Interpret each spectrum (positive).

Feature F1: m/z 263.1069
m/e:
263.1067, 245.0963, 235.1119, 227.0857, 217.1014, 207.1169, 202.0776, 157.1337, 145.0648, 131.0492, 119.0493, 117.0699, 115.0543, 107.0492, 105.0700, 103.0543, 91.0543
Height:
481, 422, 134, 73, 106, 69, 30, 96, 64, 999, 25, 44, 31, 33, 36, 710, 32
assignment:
C18H15O2+ (precursor), C18H13O+ loss of H2O, C17H15O+ loss of CO, C18H11+ loss of 2 H2O, C17H13+ loss of CH2O2, C16H15+ loss of C2O2, -, -, C10H9O+, C9H7O+, -, C9H9+, -, -, -, C8H7+, -
Assignment: Ion formula C18H15O2+; adduct and structure open. Eluted at 4.6 min.

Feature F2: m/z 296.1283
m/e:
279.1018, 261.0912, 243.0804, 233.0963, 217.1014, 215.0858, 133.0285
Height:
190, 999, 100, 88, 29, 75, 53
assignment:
C18H15O3+ loss of NH3, C18H13O2+ loss of H2O + NH3, C18H11O+ loss of 2 H2O + NH3, C17H13O+ loss of CH5NO2, -, C17H11+ loss of CH7NO3, C8H5O2+
Assignment: Ion C18H18NO3+, likely [M+NH4]+ of C18H14O3; structure open. Eluted at 4.5 min.
Structure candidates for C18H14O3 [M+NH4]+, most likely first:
- O=C1OC(C2CCc3ccccc3C2=O)c2ccccc21 0.17
- Cc1cccc2c1C(=O)C(C1OC(=O)c3ccccc31)C2 0.04
- none of these 0.79

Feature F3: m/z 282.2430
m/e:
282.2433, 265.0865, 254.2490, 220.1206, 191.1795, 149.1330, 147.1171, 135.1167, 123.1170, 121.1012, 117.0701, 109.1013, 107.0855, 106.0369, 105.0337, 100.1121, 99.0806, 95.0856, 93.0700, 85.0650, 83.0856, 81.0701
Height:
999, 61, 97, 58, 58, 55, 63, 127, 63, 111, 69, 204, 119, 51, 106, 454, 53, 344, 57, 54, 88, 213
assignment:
C17H32NO2+ (precursor), -, C16H32NO+ loss of CO, -, C14H23+ loss of C3H9NO2, C11H17+, C11H15+, C10H15+, C9H15+, C9H13+, C9H9+, C8H13+, C8H11+, -, C7H5O+, C6H14N+, C6H11O+, C7H11+, C7H9+, C5H9O+, C6H11+, C6H9+
Assignment: Ion formula C17H32NO2+; adduct and structure open. Eluted at 4.9 min.

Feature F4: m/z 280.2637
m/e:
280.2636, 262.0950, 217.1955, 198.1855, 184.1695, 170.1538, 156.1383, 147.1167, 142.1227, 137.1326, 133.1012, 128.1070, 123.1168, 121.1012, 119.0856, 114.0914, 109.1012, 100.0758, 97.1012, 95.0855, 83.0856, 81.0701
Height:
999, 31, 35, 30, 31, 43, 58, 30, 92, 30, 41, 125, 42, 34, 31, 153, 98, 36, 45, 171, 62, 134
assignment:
C18H34NO+ (precursor), -, C16H25+ loss of C2H9NO, C12H24NO+ loss of C6H10, C11H22NO+ loss of C7H12, C10H20NO+, C9H18NO+, C11H15+, C8H16NO+, C10H17+, C10H13+, C7H14NO+, C9H15+, C9H13+, C9H11+, C6H12NO+, C8H13+, C5H10NO+, C7H13+, C7H11+, C6H11+, C6H9+
Assignment: Ion formula C18H34NO+; adduct and structure open. Eluted at 5.0 min.

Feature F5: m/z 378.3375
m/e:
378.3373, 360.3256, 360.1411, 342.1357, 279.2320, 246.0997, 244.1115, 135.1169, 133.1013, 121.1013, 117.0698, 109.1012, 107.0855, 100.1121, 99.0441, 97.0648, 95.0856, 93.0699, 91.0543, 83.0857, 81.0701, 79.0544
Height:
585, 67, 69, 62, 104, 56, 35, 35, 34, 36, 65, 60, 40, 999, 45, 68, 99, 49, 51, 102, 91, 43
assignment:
C24H44NO2+ (precursor), C24H42NO+ loss of H2O, -, -, C18H31O2+ loss of C6H13N, -, -, -, -, -, C9H9+, C8H13+, -, C6H14N+, C5H7O2+, C6H9O+, C7H11+, C7H9+, C7H7+, C6H11+, C6H9+, C6H7+
Assignment: Ion C24H44NO2+, likely [M+H]+ of C24H43NO2; structure open. Eluted at 5.0 min.

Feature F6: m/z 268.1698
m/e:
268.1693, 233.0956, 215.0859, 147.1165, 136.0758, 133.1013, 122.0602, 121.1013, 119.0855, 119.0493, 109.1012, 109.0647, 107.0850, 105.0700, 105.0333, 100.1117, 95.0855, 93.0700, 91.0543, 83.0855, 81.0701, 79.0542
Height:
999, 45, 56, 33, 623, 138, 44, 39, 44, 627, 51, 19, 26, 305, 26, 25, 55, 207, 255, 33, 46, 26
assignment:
C18H22NO+ (precursor), -, -, C11H15+, C8H10NO+, C10H13+, C7H8NO+, C9H13+, C9H11+, C8H7O+, C8H13+, -, C8H11+, C8H9+, C7H5O+, C6H14N+, C7H11+, C7H9+, C7H7+, C6H11+, C6H9+, C6H7+
Assignment: Ion C18H22NO+, likely [M+H]+ of C18H21NO; structure open. Likely class: Benzene and substituted derivatives. Eluted at 4.9 min.

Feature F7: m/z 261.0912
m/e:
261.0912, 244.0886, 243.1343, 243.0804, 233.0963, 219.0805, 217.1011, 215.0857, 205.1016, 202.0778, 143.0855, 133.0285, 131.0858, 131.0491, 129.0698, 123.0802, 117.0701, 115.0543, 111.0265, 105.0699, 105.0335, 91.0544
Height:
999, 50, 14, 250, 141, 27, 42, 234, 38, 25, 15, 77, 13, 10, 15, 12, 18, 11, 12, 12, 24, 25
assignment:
C18H13O2+ (precursor), C18H12O+•, -, C18H11O+ loss of H2O, C17H13O+ loss of CO, C16H11O+ loss of C2H2O, C17H13+ loss of CO2, C17H11+ loss of CH2O2, C16H13+ loss of C2O2, -, -, C8H5O2+, -, C9H7O+, C10H9+, -, -, C9H7+, -, -, C7H5O+, C7H7+
Assignment: Ion formula probably C18H13O2+. Eluted at 4.5 min.

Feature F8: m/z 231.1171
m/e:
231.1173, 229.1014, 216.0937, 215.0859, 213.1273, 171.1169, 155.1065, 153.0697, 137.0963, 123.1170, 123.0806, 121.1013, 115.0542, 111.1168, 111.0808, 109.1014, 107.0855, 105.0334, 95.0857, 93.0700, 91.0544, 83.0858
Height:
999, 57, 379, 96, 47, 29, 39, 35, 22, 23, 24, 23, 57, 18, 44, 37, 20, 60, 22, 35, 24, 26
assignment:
C18H15+ (precursor), -, C17H12+•, C17H11+ loss of CH4, -, -, -, C12H9+ loss of C6H6, -, -, -, -, C9H7+, -, -, -, -, -, -, C7H9+, C7H7+, -
Assignment: Ion formula C18H15+; adduct and structure open. Eluted at 4.8 min.

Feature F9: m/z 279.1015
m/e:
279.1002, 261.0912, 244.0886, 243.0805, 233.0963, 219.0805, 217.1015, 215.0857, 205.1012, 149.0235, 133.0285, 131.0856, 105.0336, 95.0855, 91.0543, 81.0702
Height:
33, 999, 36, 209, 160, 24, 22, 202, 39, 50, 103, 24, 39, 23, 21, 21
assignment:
C18H15O3+ (precursor), C18H13O2+ loss of H2O, -, C18H11O+ loss of 2 H2O, C17H13O+ loss of CH2O2, -, -, C17H11+ loss of CH2O2 + H2O, -, C8H5O3+, C8H5O2+, -, -, -, -, -
Assignment: Ion formula C18H15O3+; adduct and structure open. Eluted at 4.4 min.

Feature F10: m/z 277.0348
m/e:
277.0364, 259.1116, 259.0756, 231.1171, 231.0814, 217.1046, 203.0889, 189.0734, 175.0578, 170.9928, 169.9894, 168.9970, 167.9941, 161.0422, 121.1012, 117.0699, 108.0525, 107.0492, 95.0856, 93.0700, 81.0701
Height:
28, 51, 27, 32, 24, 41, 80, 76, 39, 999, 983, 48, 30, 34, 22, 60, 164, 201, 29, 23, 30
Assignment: Not annotated. Eluted at 5.1 min.

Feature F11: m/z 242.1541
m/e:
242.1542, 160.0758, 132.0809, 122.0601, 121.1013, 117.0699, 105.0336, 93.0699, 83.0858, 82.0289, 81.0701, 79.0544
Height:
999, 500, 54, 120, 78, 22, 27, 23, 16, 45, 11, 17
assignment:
C16H20NO+ (precursor), C10H10NO+ loss of C6H10, C9H10N+, C7H8NO+, C9H13+, C9H9+, C7H5O+, C7H9+, -, C4H4NO+, -, -
Assignment: Ion formula C16H20NO+; adduct and structure open. Eluted at 4.8 min.

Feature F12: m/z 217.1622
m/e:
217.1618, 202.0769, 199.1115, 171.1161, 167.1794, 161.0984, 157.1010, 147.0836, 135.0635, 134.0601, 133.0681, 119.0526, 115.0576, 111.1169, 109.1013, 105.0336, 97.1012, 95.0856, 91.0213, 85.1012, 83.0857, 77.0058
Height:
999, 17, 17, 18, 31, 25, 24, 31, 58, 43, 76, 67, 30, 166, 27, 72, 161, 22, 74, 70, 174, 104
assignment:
C12H25OS+ (precursor), -, -, -, C12H23+ loss of H2OS, C8H17OS+ loss of C4H8, -, C7H15OS+ loss of C5H10, -, -, C6H13OS+ loss of C6H12, C5H11OS+ loss of C7H14, C6H11S+, C8H15+, C8H13+, -, C7H13+, C7H11+, C3H7OS+, C6H13+, C6H11+, C2H5OS+
Assignment: Ion C12H25OS+, likely [M+H]+ of C12H24OS; structure open. Eluted at 4.5 min.

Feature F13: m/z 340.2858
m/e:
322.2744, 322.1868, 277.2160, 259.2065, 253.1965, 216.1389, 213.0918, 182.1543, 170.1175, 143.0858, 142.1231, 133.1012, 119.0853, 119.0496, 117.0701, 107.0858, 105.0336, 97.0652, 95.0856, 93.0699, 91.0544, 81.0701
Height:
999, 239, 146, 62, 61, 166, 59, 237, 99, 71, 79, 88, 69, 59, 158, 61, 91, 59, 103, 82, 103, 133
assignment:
C20H36NO2+ loss of H2O, -, C18H29O2+ loss of C2H9NO, C18H27O+ loss of C2H11NO2, -, -, -, C11H20NO+, C9H16NO2+, C11H11+, C8H16NO+, C10H13+, C9H11+, C8H7O+, C9H9+, C8H11+, C7H5O+, C6H9O+, C7H11+, C7H9+, C7H7+, C6H9+
Assignment: Ion C20H38NO3+, likely [M+H]+ of C20H37NO3; structure open. Eluted at 5.0 min.

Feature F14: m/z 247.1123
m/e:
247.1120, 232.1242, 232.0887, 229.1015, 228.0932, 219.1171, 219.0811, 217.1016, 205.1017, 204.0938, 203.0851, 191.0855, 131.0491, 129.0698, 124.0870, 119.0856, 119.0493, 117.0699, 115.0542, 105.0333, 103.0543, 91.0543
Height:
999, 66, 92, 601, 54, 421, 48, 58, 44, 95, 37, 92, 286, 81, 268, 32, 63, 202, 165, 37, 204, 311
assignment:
C18H15O+ (precursor), -, C17H12O+•, C18H13+ loss of H2O, -, C17H15+ loss of CO, C16H11O+ loss of C2H4, C17H13+ loss of CH2O, C16H13+ loss of C2H2O, C16H12+•, C16H11+ loss of C2H4O, C15H11+ loss of C3H4O, C9H7O+, C10H9+, -, -, C8H7O+, C9H9+, C9H7+, C7H5O+, C8H7+, C7H7+
Assignment: Ion formula C18H15O+; adduct and structure open. Eluted at 5.0 min.

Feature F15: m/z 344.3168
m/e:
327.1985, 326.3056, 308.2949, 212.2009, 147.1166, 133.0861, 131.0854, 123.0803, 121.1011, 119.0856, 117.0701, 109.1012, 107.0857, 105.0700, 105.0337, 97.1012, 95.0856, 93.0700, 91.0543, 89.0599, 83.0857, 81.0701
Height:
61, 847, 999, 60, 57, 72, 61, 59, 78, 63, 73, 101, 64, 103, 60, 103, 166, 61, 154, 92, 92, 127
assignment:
-, C20H40NO2+ loss of H2O, C20H38NO+ loss of 2 H2O, C13H26NO+, C11H15+, -, C10H11+, -, C9H13+, C9H11+, C9H9+, C8H13+, C8H11+, C8H9+, -, C7H13+, C7H11+, C7H9+, C7H7+, -, C6H11+, C6H9+
Assignment: Ion C20H42NO3+, likely [M+H]+ of C20H41NO3; structure open. Eluted at 5.0 min.

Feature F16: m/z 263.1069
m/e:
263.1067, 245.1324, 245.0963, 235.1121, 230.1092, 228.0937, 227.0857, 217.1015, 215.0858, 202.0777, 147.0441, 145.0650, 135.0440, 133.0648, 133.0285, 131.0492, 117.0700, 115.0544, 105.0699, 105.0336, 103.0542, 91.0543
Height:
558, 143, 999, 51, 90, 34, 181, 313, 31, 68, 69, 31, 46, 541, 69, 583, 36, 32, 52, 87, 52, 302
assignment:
C18H15O2+ (precursor), -, C18H13O+ loss of H2O, C17H15O+ loss of CO, -, -, C18H11+ loss of 2 H2O, C17H13+ loss of CH2O2, -, -, C9H7O2+, -, C8H7O2+, C9H9O+, C8H5O2+, C9H7O+, -, -, C8H9+, C7H5O+, C8H7+, C7H7+
Assignment: Ion formula C18H15O2+; adduct and structure open. Eluted at 4.3 min.

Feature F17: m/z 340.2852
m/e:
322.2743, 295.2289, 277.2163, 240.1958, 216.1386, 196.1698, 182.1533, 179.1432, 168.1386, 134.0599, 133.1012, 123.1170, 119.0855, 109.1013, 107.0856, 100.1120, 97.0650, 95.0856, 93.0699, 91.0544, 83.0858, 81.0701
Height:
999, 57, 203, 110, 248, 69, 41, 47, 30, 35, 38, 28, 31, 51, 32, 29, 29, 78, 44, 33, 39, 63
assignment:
C20H36NO2+ loss of H2O, C18H31O3+ loss of C2H7N, C18H29O2+ loss of C2H9NO, C14H26NO2+, -, C12H22NO+, C11H20NO+, C12H19O+, -, -, -, -, -, C8H13+, -, -, -, C7H11+, C7H9+, -, -, C6H9+
Assignment: Ion C20H38NO3+, likely [M+H]+ of C20H37NO3; structure open. Eluted at 5.2 min.

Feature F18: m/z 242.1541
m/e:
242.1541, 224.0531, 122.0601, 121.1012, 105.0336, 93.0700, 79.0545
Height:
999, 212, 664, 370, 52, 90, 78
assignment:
C16H20NO+ (precursor), -, C7H8NO+, C9H13+, C7H5O+, C7H9+, C6H7+
Assignment: Ion formula C16H20NO+; adduct and structure open. Eluted at 4.7 min.

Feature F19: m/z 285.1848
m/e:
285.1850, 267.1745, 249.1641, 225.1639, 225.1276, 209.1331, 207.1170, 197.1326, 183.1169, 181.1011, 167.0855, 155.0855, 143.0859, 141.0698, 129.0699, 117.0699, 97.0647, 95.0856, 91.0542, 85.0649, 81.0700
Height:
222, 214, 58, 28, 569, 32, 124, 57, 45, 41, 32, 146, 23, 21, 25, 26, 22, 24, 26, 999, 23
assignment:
C19H25O2+ (precursor), C19H23O+ loss of H2O, C19H21+ loss of 2 H2O, -, C16H17O+ loss of C3H8O, -, C16H15+ loss of C3H10O2, C15H17+ loss of C4H8O2, C14H15+, C14H13+, -, C12H11+, -, -, -, -, -, -, -, C5H9O+, -
Assignment: Ion formula C19H25O2+; adduct and structure open. Eluted at 5.1 min.

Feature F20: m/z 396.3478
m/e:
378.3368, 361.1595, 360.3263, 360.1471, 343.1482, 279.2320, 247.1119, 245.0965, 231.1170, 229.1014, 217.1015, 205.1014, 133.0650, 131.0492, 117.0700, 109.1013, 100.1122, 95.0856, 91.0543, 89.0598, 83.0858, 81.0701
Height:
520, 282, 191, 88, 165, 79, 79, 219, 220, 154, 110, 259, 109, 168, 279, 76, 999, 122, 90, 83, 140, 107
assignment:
C24H44NO2+ loss of H2O, -, C24H42NO+ loss of 2 H2O, -, -, C18H31O2+, -, -, -, -, -, -, C9H9O+, C9H7O+, C9H9+, C8H13+, C6H14N+, C7H11+, C7H7+, -, C6H11+, C6H9+
Assignment: Ion C24H46NO3+, likely [M+H]+ of C24H45NO3; structure open. Eluted at 5.2 min.

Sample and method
Organism or sample type: Marinobacter
Acquired on: Q Exactive
Preparation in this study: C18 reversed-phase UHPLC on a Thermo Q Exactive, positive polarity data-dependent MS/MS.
Treatment: iron 3 mM
Dataset: Bacterial inhibitory zone exp 20190118
MassIVE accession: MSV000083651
